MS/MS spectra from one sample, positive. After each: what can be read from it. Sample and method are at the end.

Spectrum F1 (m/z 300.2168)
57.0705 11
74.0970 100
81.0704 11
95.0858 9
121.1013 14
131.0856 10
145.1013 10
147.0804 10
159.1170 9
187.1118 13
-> Ion formula C16H30NO4+; adduct and structure open. Estimated probability 0.99. Eluted at 3.4 min.
Fragment ions: m/z 57.0705 C4H9+ | m/z 81.0704 C6H9+ | m/z 95.0858 C7H11+ | m/z 147.0804 C10H11O+ loss of C6H19NO3 | m/z 187.1118 C13H15O+ loss of C3H15NO3

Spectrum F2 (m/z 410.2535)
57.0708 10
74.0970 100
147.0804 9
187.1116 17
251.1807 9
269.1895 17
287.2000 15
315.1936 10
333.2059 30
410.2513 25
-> Ion formula C22H36NO6+; adduct and structure open. Estimated probability 0.99. Eluted at 3.4 min.
Fragment ions: m/z 57.0708 C4H9+ | m/z 74.0970 C4H12N+ | m/z 147.0804 C10H11O+ | m/z 187.1116 C13H15O+ | m/z 269.1895 C19H25O+ loss of C3H11NO5 | m/z 287.2000 C19H27O2+ loss of C3H9NO4 | m/z 333.2059 C20H29O4+ loss of C2H7NO2 | m/z 410.2513 C22H36NO6+ precursor

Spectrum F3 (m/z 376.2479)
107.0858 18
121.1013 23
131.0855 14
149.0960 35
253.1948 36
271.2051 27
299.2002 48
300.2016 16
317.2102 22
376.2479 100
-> Ion formula C22H34NO4+; adduct and structure open. Estimated probability 1.00. Eluted at 3.4 min.
Fragment ions: m/z 107.0858 C8H11+ | m/z 149.0960 C10H13O+ | m/z 253.1948 C19H25+ loss of C3H9NO4 | m/z 271.2051 C19H27O+ loss of C3H7NO3 | m/z 299.2002 C20H27O2+ loss of C2H7NO2 | m/z 376.2479 C22H34NO4+ precursor

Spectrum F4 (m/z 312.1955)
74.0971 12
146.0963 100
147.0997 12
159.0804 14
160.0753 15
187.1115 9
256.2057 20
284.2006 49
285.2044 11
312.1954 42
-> Ion formula C20H26NO2+; adduct and structure open. Estimated probability 0.99. Eluted at 3.5 min.
Fragment ions: m/z 74.0971 C4H12N+ | m/z 146.0963 C10H12N+ loss of C10H14O2 | m/z 159.0804 C11H11O+ loss of C9H15NO | m/z 160.0753 C10H10NO+ loss of C10H16O | m/z 187.1115 C13H15O+ loss of C7H11NO | m/z 256.2057 C18H26N+ loss of C2O2 | m/z 284.2006 C19H26NO+ loss of CO | m/z 312.1954 C20H26NO2+ precursor

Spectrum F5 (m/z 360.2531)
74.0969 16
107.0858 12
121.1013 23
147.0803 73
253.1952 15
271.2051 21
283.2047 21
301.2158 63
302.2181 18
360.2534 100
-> Ion formula C22H34NO3+; adduct and structure open. Estimated probability 1.00. Eluted at 3.5 min.
Fragment ions: m/z 74.0969 C4H12N+ | m/z 107.0858 C8H11+ | m/z 147.0803 C10H11O+ | m/z 253.1952 C19H25+ loss of C3H9NO3 | m/z 271.2051 C19H27O+ loss of C3H7NO2 | m/z 301.2158 C20H29O2+ loss of C2H5NO | m/z 360.2534 C22H34NO3+ precursor

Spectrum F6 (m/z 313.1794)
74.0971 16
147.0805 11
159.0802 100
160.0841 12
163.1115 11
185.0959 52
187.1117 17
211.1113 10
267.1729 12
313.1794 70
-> Ion formula C20H25O3+; adduct and structure open. Class: Prenol lipids. Possibly formed in the source. Estimated probability 1.00. Eluted at 3.6 min.
Fragment ions: m/z 147.0805 C10H11O+ loss of C10H14O2 | m/z 159.0802 C11H11O+ loss of C9H14O2 | m/z 163.1115 C11H15O+ loss of C9H10O2 | m/z 185.0959 C13H13O+ loss of C7H12O2 | m/z 187.1117 C13H15O+ loss of C7H10O2 | m/z 211.1113 C15H15O+ loss of C5H10O2 | m/z 313.1794 C20H25O3+ precursor

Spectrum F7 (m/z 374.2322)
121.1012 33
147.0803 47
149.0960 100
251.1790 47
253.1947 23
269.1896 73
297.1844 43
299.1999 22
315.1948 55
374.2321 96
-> Ion formula C22H32NO4+; adduct and structure open. Estimated probability 0.92. Eluted at 3.7 min.
Fragment ions: m/z 147.0803 C10H11O+ | m/z 149.0960 C10H13O+ | m/z 251.1790 C19H23+ loss of C3H9NO4 | m/z 253.1947 C19H25+ loss of C3H7NO4 | m/z 269.1896 C19H25O+ loss of C3H7NO3 | m/z 297.1844 C20H25O2+ loss of C2H7NO2 | m/z 299.1999 C20H27O2+ loss of C2H5NO2 | m/z 315.1948 C20H27O3+ loss of C2H5NO | m/z 374.2321 C22H32NO4+ precursor

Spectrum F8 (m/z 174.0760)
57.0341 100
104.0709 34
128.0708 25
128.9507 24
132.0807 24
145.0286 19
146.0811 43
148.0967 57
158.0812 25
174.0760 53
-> Ion formula C7H12NO4+; adduct and structure open. Estimated probability 0.98. Eluted at 3.7 min.
Fragment ions: m/z 57.0341 C3H5O+ loss of C4H7NO3 | m/z 104.0709 C4H10NO2+ loss of C3H2O2 | m/z 128.0708 C6H10NO2+ loss of CH2O2 | m/z 146.0811 C6H12NO3+ loss of CO | m/z 174.0760 C7H12NO4+ precursor

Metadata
Source given for the study: environmental samples
Acquired on: Q Exactive HF
Preparation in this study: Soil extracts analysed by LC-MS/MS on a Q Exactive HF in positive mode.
Study design: Non-targeted LC-MS/MS profiling of the soil metabolome from a forest, sampled. The runs are soil samples with blanks and pooled QC; no treatment groups are defined.
Sample: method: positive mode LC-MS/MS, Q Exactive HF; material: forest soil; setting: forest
Dataset: Tuebingen Forest Soil Meta-Metabolome
